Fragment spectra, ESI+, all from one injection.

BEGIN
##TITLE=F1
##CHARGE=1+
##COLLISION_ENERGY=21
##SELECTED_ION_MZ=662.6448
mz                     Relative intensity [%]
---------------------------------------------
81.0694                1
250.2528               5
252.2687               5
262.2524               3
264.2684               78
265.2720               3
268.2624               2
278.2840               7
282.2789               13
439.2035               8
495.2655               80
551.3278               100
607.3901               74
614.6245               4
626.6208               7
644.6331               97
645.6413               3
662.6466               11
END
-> Level 3: Cer 18:1;O2/25:1 | C43H83NO3 | [M+H]+. Elutes at 9.1 min.
Peak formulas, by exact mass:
  662.6466: C43H84NO3+ precursor
  644.6331: C43H82NO2+ loss of H2O
  614.6245: C42H80NO+ loss of CH4O2
  282.2789: C18H36NO+
  278.2840: C19H36N+
  264.2684: C18H34N+
  252.2687: C17H34N+
  250.2528: C17H32N+

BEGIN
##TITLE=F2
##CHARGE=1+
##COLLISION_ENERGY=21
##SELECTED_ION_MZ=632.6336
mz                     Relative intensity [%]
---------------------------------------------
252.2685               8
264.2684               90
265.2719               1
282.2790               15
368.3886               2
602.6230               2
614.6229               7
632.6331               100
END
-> The ion is C42H82NO2+. (p = 1.00). Elutes at 9.3 min.
Peak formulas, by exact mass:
  632.6331: C42H82NO2+ precursor
  614.6229: C42H80NO+ loss of H2O
  282.2790: C18H36NO+
  264.2684: C18H34N+
  252.2685: C17H34N+

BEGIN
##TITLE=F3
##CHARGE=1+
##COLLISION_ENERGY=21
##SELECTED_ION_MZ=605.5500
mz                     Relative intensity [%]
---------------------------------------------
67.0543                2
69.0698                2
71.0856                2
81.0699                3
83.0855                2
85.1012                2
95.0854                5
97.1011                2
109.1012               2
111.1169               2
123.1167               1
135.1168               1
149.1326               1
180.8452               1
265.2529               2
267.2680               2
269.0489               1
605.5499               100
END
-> Ion C39H73O4+, likely [M+H-H2O]+ of C39H74O5; structure open. Likely class: Glycerolipids. (p = 0.95). Elutes at 9.1 min.
Peak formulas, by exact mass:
  605.5499: C39H73O4+ precursor
  267.2680: C18H35O+
  265.2529: C18H33O+
  149.1326: C11H17+
  135.1168: C10H15+
  123.1167: C9H15+
  111.1169: C8H15+
  109.1012: C8H13+
  97.1011: C7H13+
  95.0854: C7H11+
  85.1012: C6H13+
  83.0855: C6H11+
  81.0699: C6H9+
  71.0856: C5H11+
  69.0698: C5H9+
  67.0543: C5H7+

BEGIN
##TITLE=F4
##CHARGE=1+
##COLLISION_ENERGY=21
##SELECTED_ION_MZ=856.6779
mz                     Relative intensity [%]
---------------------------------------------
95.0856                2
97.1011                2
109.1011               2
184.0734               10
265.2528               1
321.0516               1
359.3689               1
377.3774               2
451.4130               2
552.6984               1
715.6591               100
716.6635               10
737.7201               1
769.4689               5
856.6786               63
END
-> The ion is C49H95NO8P+. Likely class: Glycerophospholipids. (p = 1.00). Elutes at 9.3 min.
Peak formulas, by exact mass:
  856.6786: C49H95NO8P+ precursor
  715.6591: C47H87O4+
  184.0734: C5H15NO4P+

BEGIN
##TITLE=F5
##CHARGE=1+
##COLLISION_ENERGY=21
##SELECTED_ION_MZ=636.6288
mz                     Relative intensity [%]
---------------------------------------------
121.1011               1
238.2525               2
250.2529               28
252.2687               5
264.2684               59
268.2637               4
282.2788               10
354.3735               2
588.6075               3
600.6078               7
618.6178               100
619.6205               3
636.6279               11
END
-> ceramide; Cer 41:1;O2; C41H81NO3; [M+H]+. Elutes at 9.1 min.
Peak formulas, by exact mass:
  636.6279: C41H82NO3+ precursor
  618.6178: C41H80NO2+ loss of H2O
  600.6078: C41H78NO+ loss of 2 H2O
  282.2788: C18H36NO+
  264.2684: C18H34N+
  252.2687: C17H34N+
  250.2529: C17H32N+

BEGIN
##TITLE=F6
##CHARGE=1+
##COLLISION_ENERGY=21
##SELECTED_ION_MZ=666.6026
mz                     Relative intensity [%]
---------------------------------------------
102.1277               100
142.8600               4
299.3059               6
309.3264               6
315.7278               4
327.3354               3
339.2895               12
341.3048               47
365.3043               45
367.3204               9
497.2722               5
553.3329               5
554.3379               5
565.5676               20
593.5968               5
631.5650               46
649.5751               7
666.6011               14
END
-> The ion is C41H80NO5+. (p = 1.00). Elutes at 9.1 min.
Peak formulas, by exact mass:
  666.6011: C41H80NO5+ precursor
  649.5751: C41H77O5+ loss of NH3
  631.5650: C41H75O4+ loss of H2O + NH3
  367.3204: C23H43O3+
  365.3043: C23H41O3+
  341.3048: C21H41O3+
  339.2895: C21H39O3+

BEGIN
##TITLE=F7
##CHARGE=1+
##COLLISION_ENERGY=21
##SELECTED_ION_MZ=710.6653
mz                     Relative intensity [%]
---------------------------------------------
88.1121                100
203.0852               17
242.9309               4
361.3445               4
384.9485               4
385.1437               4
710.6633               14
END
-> Ion formula probably C44H88NO5+. (p = 0.74). Elutes at 9.0 min.
Peak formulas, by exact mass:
  710.6633: C44H88NO5+ precursor
  88.1121: C5H14N+

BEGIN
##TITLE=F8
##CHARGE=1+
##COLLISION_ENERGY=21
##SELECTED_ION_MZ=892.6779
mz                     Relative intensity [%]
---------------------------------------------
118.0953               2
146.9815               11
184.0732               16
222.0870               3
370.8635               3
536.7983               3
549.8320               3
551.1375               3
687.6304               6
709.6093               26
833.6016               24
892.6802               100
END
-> Ion C50H96NNaO8P+, likely [M+Na]+ of C50H96NO8P; structure open. (p = 0.94). Elutes at 9.2 min.
Peak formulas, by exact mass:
  892.6802: C50H96NNaO8P+ precursor
  833.6016: C47H87NaO8P+ loss of C3H9N
  222.0870: C6H18NNaO4P+
  146.9815: C2H5NaO4P+

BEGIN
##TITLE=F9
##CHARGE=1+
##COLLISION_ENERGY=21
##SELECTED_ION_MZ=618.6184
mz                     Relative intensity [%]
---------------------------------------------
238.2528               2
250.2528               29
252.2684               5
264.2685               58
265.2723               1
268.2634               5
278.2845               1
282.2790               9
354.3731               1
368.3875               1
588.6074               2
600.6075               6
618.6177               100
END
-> The ion is C41H80NO2+. (p = 1.00). Elutes at 9.1 min.
Peak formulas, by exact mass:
  618.6177: C41H80NO2+ precursor
  600.6075: C41H78NO+ loss of H2O
  588.6074: C40H78NO+ loss of CH2O
  282.2790: C18H36NO+
  268.2634: C17H34NO+
  264.2685: C18H34N+
  252.2684: C17H34N+
  250.2528: C17H32N+
  238.2528: C16H32N+

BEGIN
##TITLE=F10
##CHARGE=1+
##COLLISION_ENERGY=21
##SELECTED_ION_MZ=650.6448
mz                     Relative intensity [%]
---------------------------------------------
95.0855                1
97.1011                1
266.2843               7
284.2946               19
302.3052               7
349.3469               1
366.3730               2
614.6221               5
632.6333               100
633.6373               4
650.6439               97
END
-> The ion is C42H84NO3+. (p = 1.00). Elutes at 9.1 min.
Peak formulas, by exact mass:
  650.6439: C42H84NO3+ precursor
  632.6333: C42H82NO2+ loss of H2O
  614.6221: C42H80NO+ loss of 2 H2O
  302.3052: C18H40NO2+
  284.2946: C18H38NO+
  266.2843: C18H36N+

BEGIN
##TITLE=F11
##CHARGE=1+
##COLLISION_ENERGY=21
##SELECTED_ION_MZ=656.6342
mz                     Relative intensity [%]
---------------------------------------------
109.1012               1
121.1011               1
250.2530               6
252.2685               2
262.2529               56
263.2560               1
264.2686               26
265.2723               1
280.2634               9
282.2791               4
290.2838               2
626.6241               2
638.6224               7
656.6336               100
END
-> The ion is C44H82NO2+. (p = 0.98). Elutes at 9.0 min.
Peak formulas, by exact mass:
  656.6336: C44H82NO2+ precursor
  638.6224: C44H80NO+ loss of H2O
  282.2791: C18H36NO+
  280.2634: C18H34NO+
  264.2686: C18H34N+
  262.2529: C18H32N+
  252.2685: C17H34N+
  250.2530: C17H32N+

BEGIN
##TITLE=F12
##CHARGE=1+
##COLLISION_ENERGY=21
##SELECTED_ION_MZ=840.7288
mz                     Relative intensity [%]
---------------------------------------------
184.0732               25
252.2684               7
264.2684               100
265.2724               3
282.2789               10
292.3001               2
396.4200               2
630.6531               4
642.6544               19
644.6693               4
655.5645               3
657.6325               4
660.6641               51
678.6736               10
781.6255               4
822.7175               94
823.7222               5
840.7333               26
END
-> HexCer 18:1;O2/26:0, C50H97NO8, [M+H]+; hexosylceramide by its class-specific fragments. Elutes at 9.1 min.
Peak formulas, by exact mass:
  840.7333: C50H98NO8+ precursor
  822.7175: C50H96NO7+ loss of H2O
  660.6641: C44H86NO2+
  644.6693: C44H86NO+
  642.6544: C44H84NO+
  282.2789: C18H36NO+
  264.2684: C18H34N+
  252.2684: C17H34N+

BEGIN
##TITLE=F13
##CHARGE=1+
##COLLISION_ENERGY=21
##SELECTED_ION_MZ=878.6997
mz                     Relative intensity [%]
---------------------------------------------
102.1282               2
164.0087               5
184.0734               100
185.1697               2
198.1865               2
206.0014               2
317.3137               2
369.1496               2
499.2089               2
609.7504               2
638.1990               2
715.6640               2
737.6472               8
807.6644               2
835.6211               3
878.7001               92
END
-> Level 3: PC O-44:5 | C52H96NO7P | [M+H]+. Elutes at 9.3 min.
Peak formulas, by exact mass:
  878.7001: C52H97NO7P+ precursor
  184.0734: C5H15NO4P+

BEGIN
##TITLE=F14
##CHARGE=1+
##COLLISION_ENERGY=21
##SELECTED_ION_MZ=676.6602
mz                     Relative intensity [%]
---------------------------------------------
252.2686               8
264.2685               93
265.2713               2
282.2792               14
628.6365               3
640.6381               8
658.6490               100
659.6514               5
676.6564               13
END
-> Head-group and chain ions give ceramide: Cer 18:1;O2/26:1, C44H85NO3, [M+H]+. Elutes at 9.3 min.
Peak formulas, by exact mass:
  676.6564: C44H86NO3+ precursor
  658.6490: C44H84NO2+ loss of H2O
  640.6381: C44H82NO+ loss of 2 H2O
  282.2792: C18H36NO+
  264.2685: C18H34N+
  252.2686: C17H34N+

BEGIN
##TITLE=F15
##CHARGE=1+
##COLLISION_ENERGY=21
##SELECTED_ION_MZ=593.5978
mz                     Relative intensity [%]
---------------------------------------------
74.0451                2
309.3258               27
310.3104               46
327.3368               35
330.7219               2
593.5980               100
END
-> The ion is C38H77N2O2+. Likely class: Fatty Acyls. (p = 1.00). Elutes at 9.2 min.
Peak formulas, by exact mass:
  593.5980: C38H77N2O2+ precursor
  327.3368: C20H43N2O+
  310.3104: C20H40NO+
  309.3258: C20H41N2+

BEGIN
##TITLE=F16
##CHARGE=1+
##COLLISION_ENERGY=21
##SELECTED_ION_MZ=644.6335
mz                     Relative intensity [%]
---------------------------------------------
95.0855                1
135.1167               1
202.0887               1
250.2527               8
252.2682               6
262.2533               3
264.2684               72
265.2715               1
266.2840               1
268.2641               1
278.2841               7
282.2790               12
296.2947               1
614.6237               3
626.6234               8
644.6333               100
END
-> The ion is C43H82NO2+. (p = 0.99). Elutes at 9.1 min.
Peak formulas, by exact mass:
  644.6333: C43H82NO2+ precursor
  626.6234: C43H80NO+ loss of H2O
  282.2790: C18H36NO+
  278.2841: C19H36N+
  264.2684: C18H34N+
  252.2682: C17H34N+
  250.2527: C17H32N+

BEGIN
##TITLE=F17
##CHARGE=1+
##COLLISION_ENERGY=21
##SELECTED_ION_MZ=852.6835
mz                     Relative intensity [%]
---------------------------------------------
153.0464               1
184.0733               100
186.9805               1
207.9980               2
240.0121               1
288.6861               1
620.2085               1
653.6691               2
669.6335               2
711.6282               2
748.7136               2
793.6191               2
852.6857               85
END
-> Lipid: PC O-42:4 (C50H94NO7P, [M+H]+). Elutes at 9.2 min.
Peak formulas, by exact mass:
  852.6857: C50H95NO7P+ precursor
  184.0733: C5H15NO4P+

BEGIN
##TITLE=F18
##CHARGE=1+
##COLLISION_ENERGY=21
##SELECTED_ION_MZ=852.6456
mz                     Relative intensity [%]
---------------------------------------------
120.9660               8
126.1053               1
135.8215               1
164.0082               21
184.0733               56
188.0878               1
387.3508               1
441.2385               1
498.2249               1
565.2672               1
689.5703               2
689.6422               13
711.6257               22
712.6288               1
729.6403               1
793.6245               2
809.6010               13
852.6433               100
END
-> The ion is C47H92NNaO8P+. Likely class: Glycerophospholipids. (p = 0.90). Elutes at 9.2 min.
Peak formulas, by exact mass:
  852.6433: C47H92NNaO8P+ precursor
  809.6010: C45H87NaO8P+ loss of C2H5N
  711.6257: C45H84NaO4+
  164.0082: C2H8NNaO4P+

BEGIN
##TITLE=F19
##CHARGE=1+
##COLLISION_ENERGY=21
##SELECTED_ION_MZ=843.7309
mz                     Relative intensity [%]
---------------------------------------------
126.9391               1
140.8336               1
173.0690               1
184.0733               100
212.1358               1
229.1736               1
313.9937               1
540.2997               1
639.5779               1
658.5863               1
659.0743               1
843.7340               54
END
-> Fragments are those of a sphingomyelin. Mass fits SM 44:1;O2, C49H99N2O6P, as [M+H]+. Elutes at 9.3 min.
Peak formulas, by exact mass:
  843.7340: C49H100N2O6P+ precursor
  184.0733: C5H15NO4P+

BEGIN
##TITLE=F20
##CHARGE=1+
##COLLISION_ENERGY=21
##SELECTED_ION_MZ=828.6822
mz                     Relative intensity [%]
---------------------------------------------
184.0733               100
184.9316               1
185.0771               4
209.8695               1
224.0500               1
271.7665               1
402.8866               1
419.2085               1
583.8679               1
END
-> [M+H]+ of PC O-40:2, C48H94NO7P (rule-based lipid annotation). Elutes at 9.1 min.
Peak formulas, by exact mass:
  184.0733: C5H15NO4P+

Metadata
Sample origin: Homo sapiens; human cytomegalovirus
Mass spectrometer: Thermo Orbitrap Exploris 240
Study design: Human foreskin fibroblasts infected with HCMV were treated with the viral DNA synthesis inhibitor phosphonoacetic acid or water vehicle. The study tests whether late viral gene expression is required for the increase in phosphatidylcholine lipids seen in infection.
Time: 72 hours post infection
Method: positive mode, reversed phase C18
Strain: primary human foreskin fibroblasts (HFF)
Material: cultured primary fibroblast cells
Treatment: HCMV infection with vehicle (water)
Dataset: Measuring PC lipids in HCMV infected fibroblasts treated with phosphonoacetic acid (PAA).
